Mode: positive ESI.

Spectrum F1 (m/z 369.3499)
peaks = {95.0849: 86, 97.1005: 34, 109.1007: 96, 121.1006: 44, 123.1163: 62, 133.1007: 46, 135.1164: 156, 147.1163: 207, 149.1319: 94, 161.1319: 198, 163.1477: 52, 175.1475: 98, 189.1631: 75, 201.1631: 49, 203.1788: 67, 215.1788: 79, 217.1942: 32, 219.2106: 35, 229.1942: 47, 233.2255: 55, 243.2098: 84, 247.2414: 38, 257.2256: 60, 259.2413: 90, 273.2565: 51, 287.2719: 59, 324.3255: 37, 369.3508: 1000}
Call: Ion formula C27H45+; adduct and structure open. Eluted at 75.7 min.
Annotated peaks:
- 95.0849 C7H11+
- 97.1005 C7H13+
- 109.1007 C8H13+
- 121.1006 C9H13+
- 123.1163 C9H15+
- 133.1007 C10H13+
- 135.1164 C10H15+
- 147.1163 C11H15+
- 149.1319 C11H17+
- 161.1319 C12H17+
- 163.1477 C12H19+
- 175.1475 C13H19+
- 189.1631 C14H21+
- 201.1631 C15H21+
- 203.1788 C15H23+
- 215.1788 C16H23+
- 217.1942 C16H25+
- 219.2106 C16H27+
- 229.1942 C17H25+
- 233.2255 C17H29+
- 243.2098 C18H27+
- 247.2414 C18H31+
- 257.2256 C19H29+
- 259.2413 C19H31+
- 273.2565 C20H33+ (C7H12 lost)
- 287.2719 C21H35+ (C6H10 lost)
- 369.3508 C27H45+ precursor

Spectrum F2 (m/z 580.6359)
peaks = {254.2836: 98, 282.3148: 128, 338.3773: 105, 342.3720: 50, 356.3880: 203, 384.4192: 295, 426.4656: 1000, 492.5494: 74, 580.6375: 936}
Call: Ion formula C39H82NO+; adduct and structure open. Eluted at 74.6 min.
Annotated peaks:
- 254.2836 C17H36N+
- 282.3148 C19H40N+
- 338.3773 C23H48N+
- 342.3720 C22H48NO+
- 356.3880 C23H50NO+
- 384.4192 C25H54NO+
- 426.4656 C28H60NO+
- 492.5494 C34H70N+ (C5H12O lost)
- 580.6375 C39H82NO+ precursor

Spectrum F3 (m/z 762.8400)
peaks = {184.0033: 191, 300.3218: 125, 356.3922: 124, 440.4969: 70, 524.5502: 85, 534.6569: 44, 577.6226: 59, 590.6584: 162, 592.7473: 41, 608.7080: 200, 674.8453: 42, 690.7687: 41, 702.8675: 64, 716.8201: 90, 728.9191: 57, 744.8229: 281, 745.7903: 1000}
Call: No annotation. Eluted at 74.3 min.

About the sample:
Organism: Homo sapiens
Instrument: LTQ Orbitrap Velos
Preparation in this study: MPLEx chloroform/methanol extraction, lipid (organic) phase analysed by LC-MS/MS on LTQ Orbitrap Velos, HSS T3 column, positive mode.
This injection: material: primary human microvascular endothelial cells; treatment: icMERS-CoV infection; extract: MPLEx chloroform phase (lipids); time: 24 h; method: lipidomics, positive mode, HSS T3 column, LTQ Orbitrap Velos
Data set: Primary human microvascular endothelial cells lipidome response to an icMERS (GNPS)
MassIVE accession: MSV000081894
